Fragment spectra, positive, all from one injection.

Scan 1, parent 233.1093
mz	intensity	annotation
83.0852	4	C6H11+
92.0485	3	C6H6N+
109.0103	14	C6H5S+
124.0209	7	C6H6NS+
151.0314	100	C7H7N2S+
152.0341	5
233.1096	49	precursor
Annotation: [M+H]+ of N-Cyclohexyl-1,3-benzothiazol-2-amine (C13H16N2S); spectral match. c1ccc2sc(NC3CCCCC3)nc2c1. Eluted at 428 s.

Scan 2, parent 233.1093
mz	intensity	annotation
55.0542	6	C4H7+
83.0850	4	C6H11+
109.0109	11	C6H5S+
124.0207	9	C6H6NS+
151.0314	100	C7H7N2S+
152.0351	5
233.1094	70	precursor
Annotation: [M+H]+, C13H16N2S, c1ccc2sc(NC3CCCCC3)nc2c1, N-Cyclohexyl-1,3-benzothiazol-2-amine [level 2]. Eluted at 429 s.

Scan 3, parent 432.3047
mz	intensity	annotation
81.0692	12	C6H9+
84.0796	10	C5H10N+
90.0528	9
96.0433	10	C5H6NO+
114.0540	8	C5H8NO2+
123.1160	17	C9H15+
132.0654	40	C5H10NO3+
134.0966	14	C9H12N+
152.1069	7	C9H14NO+
170.1169	9	C9H16NO2+
188.1269	7	C9H18NO3+
205.1537	16	C9H21N2O3+
210.1471	8	C12H20NO2+
228.1572	11	C12H22NO3+
396.2829	54	C21H38N3O4+
397.2765	11
414.2950	35	C21H40N3O5+
432.3051	100	precursor
Annotation: Ion C21H42N3O6+, likely [M+H]+ of C21H41N3O6; structure open. (p = 0.73). Eluted at 431 s.

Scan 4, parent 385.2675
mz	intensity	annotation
95.0852	2
109.1004	33	C8H13+
144.1375	100	C8H18NO+
145.1410	6
214.1421	11	C11H20NO3+
231.1688	2
242.1369	45	C12H20NO4+
243.1410	3
Annotation: Ion C20H37N2O5+, likely [M+H]+ of C20H36N2O5; structure open. Class: Carboxylic acids and derivatives. (p = 0.97). Eluted at 431 s.

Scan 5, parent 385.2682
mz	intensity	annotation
109.1008	31	C8H13+
144.1376	100	C8H18NO+
145.1414	6
196.1317	3
214.1430	13	C11H20NO3+
231.1706	2
242.1374	49	C12H20NO4+
243.1420	4
367.2572	4	C20H35N2O4+
Annotation: Ion C20H37N2O5+, likely [M+H]+ of C20H36N2O5; structure open. Class: Carboxylic acids and derivatives. (p = 0.97). Eluted at 433 s.

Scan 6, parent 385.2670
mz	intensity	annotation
60.0441	6	C2H6NO+
95.0849	5	C7H11+
109.1003	35	C8H13+
110.1032	4
136.9760	11
144.1378	100	C8H18NO+
145.1405	5
154.9831	8
172.9940	12
196.1327	4
214.1459	4
214.9910	4
224.1256	4
231.1724	4
242.1371	28	C12H20NO4+
244.1508	7
Annotation: Ion C20H37N2O5+, likely [M+H]+ of C20H36N2O5; structure open. Class: Carboxylic acids and derivatives. (p = 0.95). Eluted at 434 s.

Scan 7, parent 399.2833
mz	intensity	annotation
60.0435	6	C2H6NO+
82.0638	6	C5H8N+
93.0698	8	C7H9+
97.0653	4	C6H9O+
100.0750	98	C5H10NO+
101.0783	7
111.1162	13	C8H15+
121.0993	9
139.1110	36	C9H15O+
156.1369	100	C9H18NO+
157.1393	6
198.1524	5
208.1333	8	C12H18NO2+
225.1595	9	C12H21N2O2+
226.1418	14	C12H20NO3+
244.1525	5	C12H22NO4+
363.2630	8	C21H35N2O3+
381.2710	9	C21H37N2O4+
Annotation: The ion is C21H39N2O5+. (p = 0.97). Eluted at 435 s.

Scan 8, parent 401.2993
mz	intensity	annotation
69.0695	8	C5H9+
81.0699	13	C6H9+
84.0802	11	C5H10N+
87.0547	9	C3H7N2O+
95.0849	14	C7H11+
102.0909	90	C5H12NO+
123.1161	18	C9H15+
153.1017	9	C8H13N2O+
158.1537	11	C9H20NO+
170.9576	8
208.1320	9	C12H18NO2+
226.1419	22	C12H20NO3+
227.1725	10
244.1546	12	C12H22NO4+
349.2827	35
365.2778	100	C21H37N2O3+
366.2825	15
383.2892	35	C21H39N2O4+
Annotation: Ion C21H41N2O5+, likely [M+H]+ of C21H40N2O5; structure open. (p = 0.77). Eluted at 437 s.

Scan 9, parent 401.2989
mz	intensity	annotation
81.0689	9	C6H9+
84.0799	11	C5H10N+
102.0906	68	C5H12NO+
123.1158	15	C9H15+
139.1107	7	C9H15O+
140.1416	8
153.1014	7	C8H13N2O+
170.9558	8
209.1639	7	C12H21N2O+
226.1426	13	C12H20NO3+
227.1726	10
244.1537	15	C12H22NO4+
324.9450	8
347.2673	7	C21H35N2O2+
349.2824	18
365.2776	100	C21H37N2O3+
366.2805	21
383.2882	42	C21H39N2O4+
Annotation: Ion C21H41N2O5+, likely [M+H]+ of C21H40N2O5; structure open. (p = 0.78). Eluted at 437 s.

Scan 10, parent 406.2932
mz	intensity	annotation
95.0848	5	C7H11+
105.0695	7	C8H9+
107.0853	6	C8H11+
119.0852	5	C9H11+
145.1005	11	C11H13+
147.1160	5	C11H15+
157.1009	6	C12H13+
159.1158	6	C12H15+
197.1315	12	C15H17+
199.1463	6	C15H19+
243.1365	16
307.2404	16	C23H31+
335.2355	13	C24H31O+
353.2455	100	C24H33O2+
354.2492	19
371.2571	16	C24H35O3+
389.2682	18	C24H37O4+
406.2930	36	precursor
Annotation: The ion is C24H40NO4+. Class: Steroids and steroid derivatives. (p = 0.99). Eluted at 439 s.

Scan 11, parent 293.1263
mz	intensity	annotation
81.0444	1	C4H5N2+
91.0546	3	C7H7+
107.0486	2	C7H7O+
115.0536	4	C9H7+
117.0692	4	C9H9+
131.0495	2	C9H7O+
133.0516	2
143.0708	2
144.0803	5	C10H10N+
145.0646	5	C10H9O+
146.0594	2	C9H8NO+
154.0645	4	C11H8N+
155.0603	7	C10H7N2+
170.0599	2	C11H8NO+
172.0739	6	C11H10NO+
199.0857	29	C12H11N2O+
200.0872	2
293.1268	100	precursor
Annotation: Ion C18H17N2O2+, likely [M+H]+ of C18H16N2O2; structure open. (p = 0.99). Eluted at 439 s.
Possible structures for C18H16N2O2 [M+H]+ (probability): 4-({5-[(4-hydroxyphenyl)methyl]pyrazin-2-yl}methyl)phenol, Oc1ccc(Cc2cnc(Cc3ccc(O)cc3)cn2)cc1 0.53 | Lentzeacin C, Oc1ccc(Cc2cncc(Cc3ccc(O)cc3)n2)cc1 0.04 | none of these 0.43

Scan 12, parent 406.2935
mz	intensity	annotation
105.0688	5	C8H9+
107.0842	5	C8H11+
119.0847	5	C9H11+
145.0999	8	C11H13+
157.0995	6	C12H13+
159.1161	6	C12H15+
171.1164	5	C13H15+
197.1310	11	C15H17+
199.1466	8	C15H19+
243.1366	16
307.2401	15	C23H31+
335.2351	14	C24H31O+
353.2455	100	C24H33O2+
354.2495	18
371.2566	15	C24H35O3+
389.2664	23	C24H37O4+
390.2693	5
406.2929	45	precursor
Annotation: The ion is C24H40NO4+. Class: Steroids and steroid derivatives. (p = 0.99). Eluted at 440 s.

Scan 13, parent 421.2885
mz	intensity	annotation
60.0437	2
81.0678	2
86.0959	8	C5H12N+
87.0432	2
100.1109	2
109.1003	14	C8H13+
124.1118	2
125.0984	2
136.1107	5	C9H14N+
154.1215	11	C9H16NO+
155.1171	4
172.1317	6	C9H18NO2+
208.1531	42	C9H22NO4+
209.1565	3
259.1685	3
385.2678	100	C20H37N2O5+
386.2712	17
403.2786	6	C20H39N2O6+
Annotation: Ion C20H41N2O7+, likely [M+H]+ of C20H40N2O7; structure open. Class: Carboxylic acids and derivatives. (p = 0.91). Eluted at 443 s.

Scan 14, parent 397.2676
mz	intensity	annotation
60.0438	10	C2H6NO+
67.0535	4	C5H7+
81.0688	5	C6H9+
100.0746	100	C5H10NO+
101.0787	4
109.1002	75	C8H13+
110.1041	9
111.1168	6	C8H15+
137.0843	4
139.1107	28	C9H15O+
156.1371	74	C9H18NO+
196.1319	7	C11H18NO2+
214.1420	19	C11H20NO3+
224.1260	12	C12H18NO3+
242.1379	36	C12H20NO4+
243.1704	7	C12H23N2O3+
379.2583	6	C21H35N2O4+
380.2695	6
Annotation: Ion C21H37N2O5+, likely [M+H]+ of C21H36N2O5; structure open. (p = 0.87). Eluted at 443 s.

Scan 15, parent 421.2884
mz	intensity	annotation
60.0433	4	C2H6NO+
81.0695	4
86.0955	6	C5H12N+
95.0847	3
109.1005	13	C8H13+
124.1102	3
154.1210	10	C9H16NO+
172.1308	3
208.1524	44	C9H22NO4+
209.1565	3
232.1501	3
259.1610	3
385.2672	100	C20H37N2O5+
386.2682	16
403.2810	3
421.2867	2	precursor
Annotation: Ion C20H41N2O7+, likely [M+H]+ of C20H40N2O7; structure open. Class: Carboxylic acids and derivatives. (p = 0.91). Eluted at 444 s.

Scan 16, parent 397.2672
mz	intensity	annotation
60.0438	6	C2H6NO+
67.0532	5	C5H7+
100.0748	100	C5H10NO+
109.1013	68	C8H13+
111.1158	11	C8H15+
121.0651	5	C8H9O+
137.0960	5	C9H13O+
139.1100	24
156.1372	72	C9H18NO+
196.1296	6
214.1424	14	C11H20NO3+
224.1274	13	C12H18NO3+
242.1373	37	C12H20NO4+
379.2554	7	C21H35N2O4+
Annotation: Ion C21H37N2O5+, likely [M+H]+ of C21H36N2O5; structure open. (p = 0.87). Eluted at 444 s.

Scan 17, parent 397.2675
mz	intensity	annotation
60.0439	6	C2H6NO+
72.0806	6	C4H10N+
81.0701	3
95.0848	6	C7H11+
97.0650	4
100.0746	100	C5H10NO+
101.0779	6
109.1004	69	C8H13+
111.1161	7	C8H15+
139.1113	27	C9H15O+
156.1375	84	C9H18NO+
157.1407	6
196.1324	8	C11H18NO2+
214.1435	14	C11H20NO3+
224.1256	20
242.1376	59	C12H20NO4+
243.1415	5
379.2549	10
Annotation: Ion C21H37N2O5+, likely [M+H]+ of C21H36N2O5; structure open. (p = 0.87). Eluted at 445 s.

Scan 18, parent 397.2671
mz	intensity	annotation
60.0437	6	C2H6NO+
67.0530	4
72.0797	5	C4H10N+
95.0845	6	C7H11+
100.0749	100	C5H10NO+
101.0784	4
109.1003	66	C8H13+
111.1162	5	C8H15+
139.1101	21	C9H15O+
144.0444	5	C9H6NO+
156.1366	70	C9H18NO+
157.1404	4
196.1293	5
214.1425	12	C11H20NO3+
224.1272	15	C12H18NO3+
225.1585	4	C12H21N2O2+
242.1369	64	C12H20NO4+
379.2573	9	C21H35N2O4+
Annotation: Ion C21H37N2O5+, likely [M+H]+ of C21H36N2O5; structure open. (p = 0.87). Eluted at 447 s.

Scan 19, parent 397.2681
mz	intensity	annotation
60.0435	5	C2H6NO+
72.0797	7	C4H10N+
79.0522	6
82.0645	5	C5H8N+
100.0749	100	C5H10NO+
109.1005	76	C8H13+
137.0945	5	C9H13O+
139.1107	29	C9H15O+
144.0440	11	C9H6NO+
156.1370	56	C9H18NO+
157.1422	11
196.1310	5
214.1419	11	C11H20NO3+
224.1295	11
242.1371	60	C12H20NO4+
243.1367	5
337.1723	5
379.2559	6	C21H35N2O4+
Annotation: Ion C21H37N2O5+, likely [M+H]+ of C21H36N2O5; structure open. (p = 0.86). Eluted at 447 s.

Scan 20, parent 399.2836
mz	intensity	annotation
60.0437	11	C2H6NO+
69.0695	11	C5H9+
84.0805	23	C5H10N+
95.0832	12
100.0749	100	C5H10NO+
111.1164	10	C8H15+
139.1113	28	C9H15O+
152.1050	9
156.1375	87	C9H18NO+
157.1408	11
158.1520	36
160.1661	8
225.1587	15	C12H21N2O2+
226.1404	17
243.1765	10
244.1507	14
363.2652	8
365.2801	19
Annotation: The ion is C21H39N2O5+. (p = 0.97). Eluted at 452 s.

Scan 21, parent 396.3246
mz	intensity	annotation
95.0845	1	C7H11+
98.0954	10	C6H12N+
100.0747	3	C5H10NO+
100.1107	1	C6H14N+
126.1268	1	C8H16N+
139.1148	1
142.1226	1	C8H16NO+
156.1363	3
225.1606	1
394.3172	1
396.3234	100
Annotation: The ion is C27H42NO+. (p = 0.94). Eluted at 453 s.
Possible structures for C27H41NO [M+H]+ (probability): CC1CCC(C(C)C2(C)CCC3C2=CCC2C3CC=C3C=C(O)CCC32C)NC1 0.09 | CC1CCC2C(C)C3CCC4C(=C3CN2C1)CC1C4CC=C2CC(O)CCC21C (in silico) 0.05 | none of these 0.86

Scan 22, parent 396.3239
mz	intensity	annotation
81.0689	1	C6H9+
98.0958	14	C6H12N+
100.0750	3	C5H10NO+
126.1271	1
139.1126	1
145.1018	1
156.1361	3
352.2383	1
394.3128	1
396.3238	100	precursor
Annotation: The ion is C27H42NO+. (p = 0.94). Eluted at 454 s.
Possible structures for C27H41NO [M+H]+ (probability): CC1CCC(C(C)C2(C)CCC3C2=CCC2C3CC=C3C=C(O)CCC32C)NC1 0.09 | CC1CCC2C(C)C3CCC4C(=C3CN2C1)CC1C4CC=C2CC(O)CCC21C (in silico) 0.05 | none of these 0.86

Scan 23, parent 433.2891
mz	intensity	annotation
60.0438	18	C2H6NO+
81.0692	29	C6H9+
87.0548	8	C3H7N2O+
123.1163	38	C9H15+
141.0915	6
150.0759	38	C5H12NO4+
152.1059	10	C9H14NO+
206.1370	31	C9H20NO4+
210.1474	58	C12H20NO2+
211.1500	7
227.1731	17	C12H23N2O2+
228.1579	51	C12H22NO3+
245.1869	7
397.2676	82	C21H37N2O5+
398.2703	16
415.2783	100	C21H39N2O6+
416.2859	17
433.2882	21	precursor
Annotation: The ion is C21H41N2O7+. (p = 0.92). Eluted at 456 s.

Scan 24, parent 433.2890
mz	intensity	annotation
60.0441	8	C2H6NO+
81.0695	19	C6H9+
87.0541	6	C3H7N2O+
97.0274	6	C5H5O2+
123.1158	32	C9H15+
150.0755	31	C5H12NO4+
152.1054	5	C9H14NO+
206.1371	31	C9H20NO4+
210.1472	48	C12H20NO2+
211.1509	5
227.1741	16	C12H23N2O2+
228.1581	35	C12H22NO3+
245.1835	6	C12H25N2O3+
397.2677	83	C21H37N2O5+
398.2697	14
415.2777	100	C21H39N2O6+
416.2813	17
433.2889	20	precursor
Annotation: The ion is C21H41N2O7+. (p = 0.92). Eluted at 457 s.

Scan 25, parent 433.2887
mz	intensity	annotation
60.0440	26	C2H6NO+
81.0692	34	C6H9+
87.0536	10
97.0280	14	C5H5O2+
105.0661	13	C3H9N2O2+
123.1151	53
133.0487	10	C5H9O4+
150.0747	51	C5H12NO4+
200.1650	10
206.1368	49	C9H20NO4+
210.1470	57	C12H20NO2+
227.1732	14	C12H23N2O2+
228.1573	50	C12H22NO3+
397.2664	100	C21H37N2O5+
398.2695	22
415.2779	99	C21H39N2O6+
416.2816	17
433.2903	22	precursor
Annotation: The ion is C21H41N2O7+. (p = 0.92). Eluted at 458 s.

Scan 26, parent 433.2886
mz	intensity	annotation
60.0442	15	C2H6NO+
81.0695	29	C6H9+
87.0544	17	C3H7N2O+
97.0286	9	C5H5O2+
105.0660	9	C3H9N2O2+
123.1163	37	C9H15+
150.0755	48	C5H12NO4+
152.1058	11	C9H14NO+
206.1377	32	C9H20NO4+
210.1470	66	C12H20NO2+
227.1738	19	C12H23N2O2+
228.1579	52	C12H22NO3+
245.1846	8	C12H25N2O3+
397.2669	100	C21H37N2O5+
398.2718	13
415.2775	85	C21H39N2O6+
416.2806	20
433.2870	26	precursor
Annotation: The ion is C21H41N2O7+. (p = 0.92). Eluted at 459 s.

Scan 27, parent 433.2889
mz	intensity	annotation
60.0443	12	C2H6NO+
81.0691	17	C6H9+
87.0546	9	C3H7N2O+
95.0849	6	C7H11+
97.0283	7	C5H5O2+
105.0656	7	C3H9N2O2+
111.0550	5	C5H7N2O+
123.1163	21	C9H15+
150.0753	35	C5H12NO4+
206.1374	31	C9H20NO4+
210.1475	44	C12H20NO2+
227.1732	13	C12H23N2O2+
228.1582	40	C12H22NO3+
397.2676	86	C21H37N2O5+
398.2715	13
415.2780	100	C21H39N2O6+
416.2809	17
433.2886	16	precursor
Annotation: The ion is C21H41N2O7+. (p = 0.92). Eluted at 459 s.

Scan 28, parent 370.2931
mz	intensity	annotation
72.0801	14	C4H10N+
73.0839	1
81.0692	5	C6H9+
95.0850	1	C7H11+
98.0956	2	C6H12N+
123.1159	7	C9H15+
139.1118	1	C9H15O+
154.1584	1	C10H20N+
370.2932	100	precursor
Annotation: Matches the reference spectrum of Methyl 1,2,2,6,6-pentamethyl-4-piperidinyl sebacate. Formula C21H39NO4, ion [M+H]+, structure O=C(CCCCCCCCC(=O)OC1CC(C)(C)N(C)C(C)(C)C1)OC. Eluted at 460 s.

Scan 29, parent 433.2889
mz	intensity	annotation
60.0442	15	C2H6NO+
81.0694	20	C6H9+
87.0547	10	C3H7N2O+
111.0535	6
123.1163	19	C9H15+
150.0752	38	C5H12NO4+
152.1058	12	C9H14NO+
200.1646	6	C11H22NO2+
206.1372	34	C9H20NO4+
210.1471	60	C12H20NO2+
227.1737	18	C12H23N2O2+
228.1587	41	C12H22NO3+
397.2674	80	C21H37N2O5+
398.2691	15
399.2827	7
415.2782	100	C21H39N2O6+
416.2837	21
433.2886	14	precursor
Annotation: The ion is C21H41N2O7+. (p = 0.92). Eluted at 460 s.

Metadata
Sample origin: Streptomyces sp. BRA-346
MS platform: ESI-qQTOF Impact II
Run details: extract: ethyl acetate crude extract; treatment: no elicitor; method: positive mode UPLC-MS/MS
Dataset: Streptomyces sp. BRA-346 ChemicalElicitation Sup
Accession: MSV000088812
